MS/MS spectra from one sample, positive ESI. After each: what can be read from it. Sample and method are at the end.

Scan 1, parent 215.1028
55.0549 [8] [C4H7+]; 70.0654 [55] [C4H8N+]; 72.0810 [59] [C4H10N+]; 84.0809 [27] [C5H10N+]; 86.0602 [5] [C4H8NO+]; 86.0964 [14] [C5H12N+]; 100.0761 [11] [C5H10NO+]; 101.0600 [10] [C5H9O2+]; 112.1123 [4] [C7H14N+]; 116.0706 [100] [C5H10NO2+ (loss of C4H5NO2)]; 126.0914 [14] [C7H12NO+ (loss of C2H3NO3)]; 152.0707 [4] [C8H10NO2+ (loss of CH5NO2)]; 156.1020 [4]; 170.0817 [8] [C8H12NO3+ (loss of CH3NO)]; 196.1100 [4]; 198.0759 [53] [C9H12NO4+ (loss of NH3)]; 198.1122 [30]; 215.1063 [5]
Call: Likely formula C9H14N2O4 ([M+H]+, ion C9H15N2O4+). Estimated probability 0.95. Retention time: 0.5 min.
Chance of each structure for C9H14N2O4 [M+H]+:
- NC(=O)CCC(=O)N1CCCC1C(=O)O (in silico) (0.18)
- none of these (0.82)

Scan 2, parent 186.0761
70.0654 [19] [C4H8N+]; 82.0652 [10] [C5H8N+]; 84.0446 [11] [C4H6NO+]; 84.0809 [10] [C5H10N+]; 86.0966 [16] [C5H12N+ (loss of C3O4)]; 96.0445 [22] [C5H6NO+ (loss of C3H6O3)]; 98.0600 [17] [C5H8NO+ (loss of C3H4O3)]; 112.0757 [25] [C6H10NO+ (loss of C2H2O3)]; 126.0550 [24] [C6H8NO2+ (loss of C2H4O2)]; 128.0706 [42] [C6H10NO2+ (loss of C2H2O2)]; 138.0550 [54] [C7H8NO2+ (loss of CH4O2)]; 140.0706 [100] [C7H10NO2+ (loss of CH2O2)]; 140.1068 [22]; 144.0656 [34] [C6H10NO3+ (loss of C2H2O)]; 167.0535 [15]; 168.0660 [16] [C8H10NO3+ (loss of H2O)]; 168.1018 [10]; 186.0763 [47] [precursor]
Call: Ion formula C8H12NO4+; adduct and structure open. Estimated probability 1.00. Retention time: 0.4 min.

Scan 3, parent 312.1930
55.0547 [4] [C4H7+]; 70.0654 [100] [C4H8N+]; 83.0493 [4] [C5H7O+]; 84.0809 [15] [C5H10N+]; 95.0606 [11] [C5H7N2+]; 100.0757 [5] [C5H10NO+]; 110.0712 [9] [C5H8N3+]; 112.0758 [5] [C6H10NO+]; 116.0707 [34] [C5H10NO2+]; 130.0865 [4] [C6H12NO2+]; 136.0755 [6] [C8H10NO+]; 165.0543 [10] [C9H9O3+]; 197.1288 [6] [C10H17N2O2+]; 209.1643 [4] [C12H21N2O+]; 213.1234 [96] [C10H17N2O3+ (loss of C5H9NO)]; 266.1014 [4]; 268.2376 [4]; 295.1662 [11] [C15H23N2O4+ (loss of NH3)]
Call: Likely formula C15H25N3O4 ([M+H]+, ion C15H26N3O4+). Estimated probability 0.95. Retention time: 0.5 min.
Chance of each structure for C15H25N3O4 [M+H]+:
- NCCCCC(=O)N1CCCC1C(=O)N1CCCC1C(=O)O (in silico) (0.16)
- Val-pro-pro, CC(C)C(N)C(=O)N1CCCC1C(=O)N1CCCC1C(=O)O (0.08)
- none of these (0.76)

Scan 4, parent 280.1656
55.0547 [2]; 56.0500 [4]; 70.0655 [5] [C4H8N+]; 84.0809 [100] [C5H10N+]; 101.0599 [4]; 120.0807 [2]; 123.0790 [2]; 128.0706 [4]; 132.0806 [6] [C9H10N+]; 138.0911 [5] [C8H12NO+]; 143.1181 [11] [C7H15N2O+]; 156.1024 [5] [C8H14NO2+]; 163.0423 [2]; 176.0706 [31] [C10H10NO2+]; 235.1076 [13] [C12H15N2O3+ (loss of C2H7N)]; 262.1547 [2]; 280.1642 [12] [precursor]
Call: Ion formula C14H22N3O3+; adduct and structure open. Estimated probability 0.98. Retention time: 0.5 min.

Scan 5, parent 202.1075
70.0656 [15] [C4H8N+]; 72.0446 [21] [C3H6NO+]; 72.0811 [7] [C4H10N+]; 84.0808 [15] [C5H10N+]; 86.0965 [40] [C5H12N+]; 98.0234 [21] [C4H4NO2+]; 100.0392 [14] [C4H6NO2+]; 116.0341 [21] [C4H6NO3+ (loss of C5H10O)]; 124.0758 [25] [C7H10NO+ (loss of C2H6O3)]; 138.0915 [9] [C8H12NO+ (loss of CH2O2 + H2O)]; 142.0865 [46] [C7H12NO2+ (loss of C2H4O2)]; 156.1021 [16] [C8H14NO2+ (loss of CH2O2)]; 156.1387 [17]; 157.0788 [16]; 173.1284 [9]; 184.0972 [35] [C9H14NO3+ (loss of H2O)]; 184.1331 [15]; 202.1072 [100] [precursor]
Call: Ion formula C9H16NO4+; adduct and structure open. Estimated probability 1.00. Retention time: 0.5 min.

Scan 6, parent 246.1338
55.0548 [16] [C4H7+]; 70.0655 [54] [C4H8N+]; 72.0811 [19] [C4H10N+]; 84.0808 [53] [C5H10N+]; 86.0601 [20] [C4H8NO+]; 100.0755 [34] [C5H10NO+]; 101.0597 [42] [C5H9O2+]; 112.0760 [18] [C6H10NO+]; 116.0708 [19] [C5H10NO2+]; 128.0705 [48] [C6H10NO2+]; 130.0863 [29] [C6H12NO2+]; 168.1021 [21] [C9H14NO2+ (loss of C2H6O3)]; 182.1172 [32] [C10H16NO2+ (loss of CH2O2 + H2O)]; 186.0768 [17] [C8H12NO4+ (loss of C3H8O)]; 200.1282 [38] [C10H18NO3+ (loss of CH2O2)]; 210.1126 [19] [C11H16NO3+ (loss of 2 H2O)]; 228.1239 [18] [C11H18NO4+ (loss of H2O)]; 246.1345 [100] [precursor]
Call: Ion formula C11H20NO5+; adduct and structure open. Estimated probability 0.99. Retention time: 0.4 min.

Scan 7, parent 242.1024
55.0548 [12] [C4H7+]; 70.0654 [6] [C4H8N+]; 82.0654 [5] [C5H8N+]; 84.0809 [7] [C5H10N+]; 101.0597 [27] [C5H9O2+]; 112.0392 [9] [C5H6NO2+]; 124.0393 [33] [C6H6NO2+]; 126.0550 [8] [C6H8NO2+]; 134.0963 [8] [C9H12N+]; 142.0497 [6] [C6H8NO3+]; 152.0708 [5] [C8H10NO2+ (loss of C3H6O3)]; 162.0912 [11] [C10H12NO+ (loss of CH4O4)]; 164.0709 [5] [C9H10NO2+ (loss of C2H6O3)]; 196.0935 [8]; 206.0791 [13]; 224.0914 [100] [C11H14NO4+ (loss of H2O)]; 225.0936 [5]; 242.1011 [59] [precursor]
Call: Likely formula C11H15NO5 ([M+H]+, ion C11H16NO5+). Estimated probability 0.94. Retention time: 0.4 min.

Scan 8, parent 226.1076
55.0548 [29] [C4H7+]; 59.0496 [5] [C3H7O+]; 70.0654 [4] [C4H8N+]; 83.0492 [14] [C5H7O+]; 84.0445 [2]; 84.0809 [9] [C5H10N+]; 85.0287 [3]; 87.0441 [4]; 96.0444 [7] [C5H6NO+]; 101.0597 [63] [C5H9O2+]; 108.0443 [51] [C6H6NO+]; 116.0706 [4] [C5H10NO2+]; 126.0549 [100] [C6H8NO2+]; 127.0583 [2]; 140.0342 [6] [C6H6NO3+ (loss of C5H10O)]; 208.0624 [3]; 208.0967 [23] [C11H14NO3+ (loss of H2O)]; 226.1071 [89] [precursor]
Call: Likely formula C11H15NO4 ([M+H]+, ion C11H16NO4+). Estimated probability 0.86. Retention time: 0.4 min.

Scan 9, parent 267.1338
55.0548 [8] [C4H7+]; 70.0654 [5] [C4H8N+]; 82.0652 [2] [C5H8N+]; 83.0493 [4] [C5H7O+]; 84.0807 [8] [C5H10N+]; 87.0438 [4] [C4H7O2+]; 101.0597 [12] [C5H9O2+]; 108.0808 [4] [C7H10N+]; 110.0961 [4] [C7H12N+]; 122.0712 [2]; 136.0614 [4] [C4H10NO4+]; 150.0551 [2] [C8H8NO2+]; 154.0863 [7] [C8H12NO2+]; 166.0862 [7] [C9H12NO2+]; 167.0817 [4] [C8H11N2O2+]; 168.0650 [9] [C8H10NO3+ (loss of C5H9NO)]; 250.1076 [2] [C13H16NO4+ (loss of NH3)]; 267.1338 [100] [precursor]
Call: Ion formula C13H19N2O4+; adduct and structure open. Estimated probability 0.98. Retention time: 0.6 min.

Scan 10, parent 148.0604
60.0812 [12] [C3H10N+ (loss of C2O4)]; 84.0445 [100] [C4H6NO+ (loss of CH2O2 + H2O)]; 84.0809 [40]; 89.9399 [9]; 91.0542 [11]; 97.0075 [8]; 101.1156 [4]; 102.0549 [26] [C4H8NO2+ (loss of CH2O2)]; 107.9503 [7]; 119.0491 [21]; 120.0525 [5]; 121.0647 [4]; 125.9611 [9]; 130.0288 [13]; 130.0498 [21] [C5H8NO3+ (loss of H2O)]; 130.0860 [15]; 130.9663 [9]; 148.0605 [4] [precursor]
Call: C5H9NO4, seen as [M+H]+; assigned to glutamic acid, NC(CCC(=O)O)C(=O)O. Estimated probability 0.91. Retention time: 0.4 min.
Chance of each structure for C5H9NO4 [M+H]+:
- glutamic acid, NC(CCC(=O)O)C(=O)O (0.91)
- none of these (0.09)

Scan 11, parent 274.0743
61.0111 [7] [C2H5S+]; 70.0655 [12] [C4H8N+]; 72.0812 [6] [C4H10N+]; 84.0809 [22] [C5H10N+]; 86.0966 [6] [C5H12N+]; 101.0595 [6] [C5H9O2+]; 104.0528 [19] [C4H10NS+]; 121.0282 [12] [C7H5O2+]; 133.0319 [46] [C5H9O2S+]; 153.0656 [15]; 157.0434 [17]; 162.0549 [28] [C9H8NO2+]; 164.0712 [6] [C9H10NO2+]; 171.0765 [20]; 208.0607 [13] [C10H10NO4+ (loss of CH6OS)]; 210.0582 [17] [C10H12NO2S+ (loss of CH2O2 + H2O)]; 256.0639 [100] [C11H14NO4S+ (loss of H2O)]; 274.0722 [27] [precursor]
Call: Likely formula C11H15NO5S ([M+H]+, ion C11H16NO5S+). Likely class: Carboxylic acids and derivatives. Estimated probability 0.94. Retention time: 0.6 min.
Chance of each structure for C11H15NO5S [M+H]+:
- CSCCC(NC(=O)c1ccc(CO)o1)C(=O)O (in silico) (0.16)
- none of these (0.84)

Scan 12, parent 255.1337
70.0654 [18] [C4H8N+]; 84.0809 [36] [C5H10N+]; 85.0285 [11] [C4H5O2+]; 87.0440 [17] [C4H7O2+]; 101.0597 [15] [C5H9O2+]; 126.0549 [31] [C6H8NO2+]; 130.0864 [14] [C6H12NO2+]; 133.0318 [50]; 139.0500 [12] [C6H7N2O2+]; 151.0629 [55] [C8H9NO2+•]; 152.0705 [11] [C8H10NO2+]; 153.0658 [11]; 154.0497 [11] [C7H8NO3+]; 155.0813 [11] [C7H11N2O2+]; 168.0659 [14] [C8H10NO3+ (loss of C4H9NO)]; 196.0713 [11]; 208.0600 [11]; 255.1343 [100] [precursor]
Call: Likely formula C12H18N2O4 ([M+H]+, ion C12H19N2O4+). Likely class: Carboxylic acids and derivatives. Estimated probability 0.95. Retention time: 0.4 min.
Chance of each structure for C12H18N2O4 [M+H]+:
- Pyridosine, Cc1cc(=O)c(O)cn1CCCCC(N)C(=O)O (0.17)
- Furosine, NC(CCCCNCC(=O)c1ccco1)C(=O)O (0.07)
- Cc1c(O)c(=O)ccn1CCCCC(N)C(=O)O (0.04)
- none of these (0.72)

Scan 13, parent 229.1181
70.0654 [44] [C4H8N+]; 72.0810 [11] [C4H10N+]; 84.0809 [34] [C5H10N+]; 87.0440 [18] [C4H7O2+]; 100.0755 [17] [C5H10NO+]; 112.0760 [11] [C6H10NO+]; 116.0707 [25] [C5H10NO2+]; 124.0393 [16] [C6H6NO2+]; 126.0550 [10] [C6H8NO2+]; 142.0864 [8] [C7H12NO2+ (loss of C3H5NO2)]; 182.0813 [10] [C9H12NO3+ (loss of CH5NO)]; 183.1124 [16] [C9H15N2O2+ (loss of CH2O2)]; 184.0603 [26] [C8H10NO4+ (loss of C2H7N)]; 193.0972 [11] [C10H13N2O2+ (loss of 2 H2O)]; 210.0762 [13]; 211.1076 [24] [C10H15N2O3+ (loss of H2O)]; 212.1284 [11]; 229.1183 [100] [precursor]
Call: Ion formula C10H17N2O4+; adduct and structure open. Likely class: Carboxylic acids and derivatives. Estimated probability 1.00. Retention time: 0.4 min.
Chance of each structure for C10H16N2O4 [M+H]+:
- Hydroxyprolyl-Proline, O=C(O)C1CCCN1C(=O)C1CC(O)CN1 (0.16)
- none of these (0.84)

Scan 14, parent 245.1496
55.0547 [5] [C4H7+]; 70.0655 [10] [C4H8N+]; 72.0809 [3] [C4H10N+]; 83.0492 [2] [C5H7O+]; 84.0809 [11] [C5H10N+]; 86.0602 [2] [C4H8NO+]; 86.0969 [3] [C5H12N+]; 100.0757 [39] [C5H10NO+]; 101.0598 [22] [C5H9O2+]; 116.0708 [6] [C5H10NO2+]; 118.0862 [17] [C5H12NO2+]; 128.0706 [3] [C6H10NO2+]; 130.0861 [2] [C6H12NO2+]; 145.0972 [7] [C6H13N2O2+]; 146.0270 [2]; 182.1177 [2] [C10H16NO2+ (loss of CH5NO2)]; 200.1277 [5] [C10H18NO3+ (loss of CH3NO)]; 245.1496 [100] [precursor]
Call: Ion formula C11H21N2O4+; adduct and structure open. Likely class: Carboxylic acids and derivatives. Estimated probability 1.00. Retention time: 0.5 min.

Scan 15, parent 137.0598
56.9652 [42]; 67.0546 [15] [C5H7+ (loss of C3H2O2)]; 70.0653 [5]; 79.0544 [15] [C6H7+ (loss of C2H2O2)]; 81.0336 [6] [C5H5O+ (loss of C3H4O)]; 81.0700 [40] [C6H9+ (loss of C2O2)]; 91.0543 [68] [C7H7+ (loss of CH2O2)]; 93.0698 [5] [C7H9+ (loss of CO2)]; 95.0494 [8] [C6H7O+ (loss of C2H2O)]; 95.0857 [5]; 96.0443 [17]; 108.0446 [17]; 109.0645 [50] [C7H9O+ (loss of CO)]; 110.0600 [6]; 114.9708 [36]; 119.0492 [24] [C8H7O+ (loss of H2O)]; 122.0361 [6]; 137.0598 [100] [precursor]
Call: Ion formula C8H9O2+; adduct and structure open. Estimated probability 0.99. Retention time: 0.6 min.

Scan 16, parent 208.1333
55.0547 [13] [C4H7+]; 60.0812 [3] [C3H10N+]; 70.0653 [3] [C4H8N+]; 83.0492 [5] [C5H7O+]; 84.0808 [8] [C5H10N+]; 84.9598 [12]; 101.0595 [27] [C5H9O2+]; 103.0539 [4] [C8H7+]; 107.0490 [8] [C7H7O+]; 108.0518 [4]; 108.0807 [59] [C7H10N+]; 120.0804 [3] [C8H10N+ (loss of C4H8O2)]; 131.0488 [8] [C9H7O+ (loss of C3H11NO)]; 149.0599 [15] [C9H9O2+ (loss of C3H9N)]; 162.0549 [21]; 162.0910 [4] [C10H12NO+ (loss of C2H6O)]; 190.0497 [3]; 208.1333 [100] [precursor]
Call: Ion formula C12H18NO2+; adduct and structure open. Estimated probability 1.00. Retention time: 0.6 min.

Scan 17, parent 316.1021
60.0448 [26] [C2H6NO+]; 85.0285 [24] [C4H5O2+]; 121.0283 [100] [C7H5O2+]; 122.0601 [21] [C7H8NO+]; 122.0712 [32]; 123.0440 [17] [C7H7O2+]; 136.0391 [17] [C7H6NO2+]; 138.0549 [18] [C7H8NO2+]; 150.0550 [40] [C8H8NO2+]; 151.0389 [81] [C8H7O3+]; 166.0498 [17] [C8H8NO3+]; 167.0339 [38] [C8H7O4+]; 178.0497 [34] [C9H8NO3+]; 179.0338 [92] [C9H7O4+]; 182.0446 [23] [C8H8NO4+]; 196.0602 [43] [C9H10NO4+]; 197.0446 [36] [C9H9O5+]; 316.1013 [43] [precursor]
Call: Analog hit: N-acetylneuraminate | CC(=O)NC1C(O)CC(O)(C(=O)O)OC1C(O)C(O)CO | [M+H-2H2O]+ | delta +42.0106 | +C2H2O. Ion formula C13H18NO8+. The formula is firmer than the structure. Retention time: 0.4 min.

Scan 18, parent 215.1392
70.0655 [100] [C4H8N+]; 72.0811 [32] [C4H10N+]; 84.0809 [25] [C5H10N+]; 86.0965 [10] [C5H12N+]; 100.0756 [12] [C5H10NO+]; 101.0597 [6] [C5H9O2+]; 112.1121 [7] [C7H14N+]; 115.0868 [7] [C5H11N2O+]; 116.0706 [62] [C5H10NO2+ (loss of C5H9NO)]; 126.0912 [18] [C7H12NO+ (loss of C3H7NO2)]; 152.0705 [6] [C8H10NO2+ (loss of C2H9NO)]; 156.1023 [6] [C8H14NO2+ (loss of C2H5NO)]; 196.0600 [7]; 196.1098 [10]; 197.0925 [7]; 198.0765 [10]; 198.1122 [56] [C10H16NO3+ (loss of NH3)]; 215.1400 [53] [precursor]
Call: Likely formula C10H18N2O3 ([M+H]+, ion C10H19N2O3+). Estimated probability 0.96. Retention time: 0.4 min.
Chance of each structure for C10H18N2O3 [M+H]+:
- 1-(5-aminopentanoyl)pyrrolidine-2-carboxylic acid, NCCCCC(=O)N1CCCC1C(=O)O (in silico) (0.19)
- none of these (0.81)

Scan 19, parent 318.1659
69.0703 [3]; 70.0655 [2]; 84.0446 [2]; 84.0809 [9] [C5H10N+]; 86.0965 [100] [C5H12N+]; 87.0996 [2]; 130.0859 [3]; 172.0981 [2]; 189.1235 [14] [C8H17N2O3+]; 201.0328 [3]; 243.1337 [3]; 301.1177 [3]
Call: Likely formula C13H23N3O6 ([M+H]+, ion C13H24N3O6+). Estimated probability 0.96. Retention time: 0.6 min.
Chance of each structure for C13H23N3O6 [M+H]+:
- gamma-Glu-Leu-Gly, CC(C)CC(NC(=O)CCC(N)C(=O)O)C(=O)NCC(=O)O (0.17)
- none of these (0.83)

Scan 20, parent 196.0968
55.0547 [29] [C4H7+]; 59.0496 [6] [C3H7O+]; 83.0492 [15] [C5H7O+]; 87.0441 [6] [C4H7O2+]; 96.0443 [100] [C5H6NO+]; 97.0475 [3]; 101.0597 [60] [C5H9O2+ (loss of C5H5NO)]; 110.0600 [6] [C6H8NO+ (loss of C4H6O2)]; 150.0549 [2]; 152.0705 [2]; 154.9420 [2]; 172.9530 [6]; 196.0967 [75] [precursor]
Call: Ion formula C10H14NO3+; adduct and structure open. Estimated probability 0.99. Retention time: 0.4 min.
Chance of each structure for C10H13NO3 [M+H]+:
- 5-(4-oxo-1-pyridinyl)pentanoic acid, O=C(O)CCCCn1ccc(=O)cc1 (0.14)
- O=C([O-])CCCC[n+]1cccc(O)c1 (in silico) (0.03)
- none of these (0.83)

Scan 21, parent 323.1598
60.0561 [7]; 70.0655 [10] [C4H8N+]; 72.0812 [2]; 84.0443 [2]; 84.0809 [18] [C5H10N+]; 100.0761 [2]; 101.0600 [3]; 102.0914 [100] [C5H12NO+]; 110.0716 [3]; 116.0707 [6] [C5H10NO2+]; 130.0865 [7] [C6H12NO2+]; 223.1076 [5] [C11H15N2O3+]; 227.1022 [5] [C10H15N2O4+ (loss of C6H8O)]; 264.1335 [2]; 277.1201 [2]; 280.1537 [12] [C15H22NO4+ (loss of HNCO)]; 305.1476 [3]; 323.1612 [37] [precursor]
Call: Ion C16H23N2O5+; neutral C16H22N2O5, RDBE 7; structure open. Retention time: 0.5 min.

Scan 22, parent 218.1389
70.0655 [9] [C4H8N+]; 74.0602 [12] [C3H8NO+]; 83.0493 [11] [C5H7O+]; 84.0445 [13] [C4H6NO+]; 84.0809 [21] [C5H10N+]; 95.0604 [13]; 100.0757 [13] [C5H10NO+]; 101.0597 [33] [C5H9O2+]; 116.0703 [11] [C5H10NO2+]; 118.0864 [10] [C5H12NO2+]; 126.0550 [20]; 140.1070 [23] [C8H14NO+ (loss of C2H6O3)]; 158.1176 [95] [C8H16NO2+ (loss of C2H4O2)]; 172.0969 [10] [C8H14NO3+ (loss of C2H6O)]; 172.1332 [15] [C9H18NO2+ (loss of CH2O2)]; 172.9531 [13]; 174.1024 [34]; 218.1386 [100] [precursor]
Call: Ion formula C10H20NO4+; adduct and structure open. Likely class: Carboxylic acids and derivatives. Estimated probability 0.99. Retention time: 0.4 min.

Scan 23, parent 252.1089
55.0548 [4]; 73.0287 [2] [C3H5O2+]; 84.0807 [3]; 99.0441 [5] [C5H7O2+]; 101.0598 [9]; 117.0546 [12] [C5H9O3+]; 136.0618 [100] [C5H6N5+]; 138.0551 [3]; 152.0706 [15]; 161.0706 [3]; 172.0394 [2]; 207.0766 [4]
Call: Level 3: C10H13N5O3 | [M+H]+ | Deoxyadenosine or isomer | Nc1ncnc2c1ncn2C1CC(O)C(CO)O1. Class: Purine nucleosides. Retention time: 0.4 min.

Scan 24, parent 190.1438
55.0548 [15] [C4H7+]; 72.0811 [20] [C4H10N+]; 82.0653 [5] [C5H8N+]; 83.0494 [7] [C5H7O+]; 84.0809 [15] [C5H10N+]; 87.0442 [6] [C4H7O2+]; 90.0914 [10] [C4H12NO+]; 100.0757 [14] [C5H10NO+ (loss of C4H10O2)]; 101.0598 [34] [C5H9O2+ (loss of C4H11NO)]; 112.0757 [23] [C6H10NO+ (loss of C3H10O2)]; 126.0915 [8] [C7H12NO+ (loss of C2H8O2)]; 130.0863 [13] [C6H12NO2+ (loss of C3H8O)]; 144.1019 [21] [C7H14NO2+ (loss of C2H6O)]; 144.1382 [8] [C8H18NO+ (loss of CH2O2)]; 154.1227 [33] [C9H16NO+ (loss of 2 H2O)]; 172.1331 [24] [C9H18NO2+ (loss of H2O)]; 172.9541 [6]; 190.1437 [100] [precursor]
Call: Likely formula C9H19NO3 ([M+H]+, ion C9H20NO3+). Estimated probability 0.98. Retention time: 0.4 min.
Chance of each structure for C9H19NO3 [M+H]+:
- CC(O)C(C)NCCCCC(=O)O (in silico) (0.08)
- 5-(4-hydroxybutylamino)pentanoic acid, O=C(O)CCCCNCCCCO (0.07)
- none of these (0.85)

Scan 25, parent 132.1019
61.0111 [9]; 69.0702 [5] [C5H9+ (loss of CH5NO2)]; 72.9374 [12]; 81.0449 [5]; 84.0809 [7] [C5H10N+ (loss of CH4O2)]; 85.0284 [2]; 86.0602 [2]; 86.0965 [100] [C5H12N+ (loss of CH2O2)]; 87.0264 [12]; 87.0997 [3]; 90.0550 [4]; 90.9477 [5]; 112.0215 [10]; 113.0294 [6]; 113.9636 [5]; 123.0790 [19]; 132.1019 [8] [precursor]
Call: Likely formula C6H13NO2 ([M+H]+, ion C6H14NO2+). Estimated probability 0.99. Retention time: 0.4 min.
Chance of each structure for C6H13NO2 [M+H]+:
- Leucine, CC(C)CC(N)C(=O)O (0.29)
- Isoleucine, CCC(C)C(N)C(=O)O (0.13)
- Norleucine, CCCCC(N)C(=O)O (0.03)
- none of these (0.55)

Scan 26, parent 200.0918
70.0652 [12] [C4H8N+]; 72.0811 [10] [C4H10N+]; 74.0966 [53]; 82.0651 [11] [C5H8N+]; 84.0808 [13] [C5H10N+]; 86.0965 [34] [C5H12N+]; 100.0757 [27] [C5H10NO+]; 122.0598 [39] [C7H8NO+ (loss of C2H6O3)]; 136.0758 [42] [C8H10NO+ (loss of CH2O2 + H2O)]; 140.0707 [74] [C7H10NO2+ (loss of C2H4O2)]; 154.0324 [22]; 154.0862 [96] [C8H12NO2+ (loss of CH2O2)]; 154.1231 [13]; 156.1019 [10] [C8H14NO2+ (loss of CO2)]; 164.0708 [23] [C9H10NO2+ (loss of 2 H2O)]; 182.0452 [32]; 182.0813 [100] [C9H12NO3+ (loss of H2O)]; 200.0919 [72] [precursor]
Call: Ion formula C9H14NO4+; adduct and structure open. Estimated probability 1.00. Retention time: 0.6 min.

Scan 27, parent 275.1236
70.0654 [70] [C4H8N+]; 84.0445 [10] [C4H6NO+]; 84.0809 [28] [C5H10N+]; 86.0603 [9] [C4H8NO+]; 100.0757 [9] [C5H10NO+]; 112.0756 [100] [C6H10NO+]; 116.0706 [12] [C5H10NO2+]; 121.0286 [22] [C7H5O2+]; 126.0548 [11] [C6H8NO2+]; 130.0866 [22] [C6H12NO2+]; 138.0550 [13] [C7H8NO2+]; 140.0703 [22] [C7H10NO2+]; 144.1022 [5] [C7H14NO2+]; 151.0393 [5] [C8H7O3+]; 167.0340 [5] [C8H7O4+]; 197.0921 [16] [C9H13N2O3+ (loss of C2H6O3)]; 215.1762 [9]; 257.1134 [5] [C11H17N2O5+ (loss of H2O)]
Call: Likely formula C11H18N2O6 ([M+H]+, ion C11H19N2O6+). Likely class: Carboxylic acids and derivatives. Estimated probability 0.96. Retention time: 0.4 min.
Chance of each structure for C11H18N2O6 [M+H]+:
- CC(=O)NCCCC(NC(=O)CCC(=O)O)C(=O)O (in silico) (0.09)
- CC(=O)NC(CCCNC(=O)CCC(=O)O)C(=O)O (in silico) (0.06)
- none of these (0.85)

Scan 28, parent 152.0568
79.0545 [1]; 95.0492 [1]; 106.0651 [1]; 107.0491 [1]; 108.0444 [1]; 108.0804 [1]; 109.0511 [1] [C4H5N4+ (loss of HNCO)]; 110.0348 [9] [C4H4N3O+ (loss of CH2N2)]; 110.0600 [1]; 123.0438 [1]; 124.0756 [2]; 128.0195 [1]; 128.0454 [5]; 128.9862 [1]; 134.0600 [3]; 135.0300 [6] [C5H3N4O+ (loss of NH3)]; 136.0141 [1]; 152.0569 [100] [precursor]
Call: Ion formula C5H6N5O+; adduct and structure open. Likely class: Imidazopyrimidines. Estimated probability 1.00. Retention time: 0.4 min.

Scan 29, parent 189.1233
72.0811 [6] [C4H10N+]; 84.0809 [16] [C5H10N+]; 86.0965 [100] [C5H12N+]; 95.0606 [4]; 130.0277 [4]; 130.1227 [14] [C7H16NO+ (loss of CHNO2)]; 130.9590 [3]; 132.1020 [35] [C6H14NO2+ (loss of C2H3NO)]; 143.1180 [27] [C7H15N2O+ (loss of CH2O2)]; 146.0605 [4]; 147.0639 [5]; 161.0605 [4]; 162.0902 [5]
Call: Likely formula C8H16N2O3 ([M+H]+, ion C8H17N2O3+). Estimated probability 0.94. Retention time: 0.6 min.
Chance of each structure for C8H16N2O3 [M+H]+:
- Gly-Ile, CCC(C)C(NC(=O)CN)C(=O)O (0.15)
- Gly-Leu, CC(C)CC(NC(=O)CN)C(=O)O (0.12)
- none of these (0.73)

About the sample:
Species: Mus musculus
Instrument: Q Exactive
Preparation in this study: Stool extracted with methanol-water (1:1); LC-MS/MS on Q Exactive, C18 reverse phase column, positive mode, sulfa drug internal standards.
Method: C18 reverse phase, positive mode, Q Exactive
Latitude and longitude as deposited: 42.06 N, 87.67 W
Sleep: sleep deprivation
Strain: C57BL/6N
Material: stool
Extract: methanol-water (1:1)
Treatment: MV
Time: surgery
Study: ONR Primary - Stool
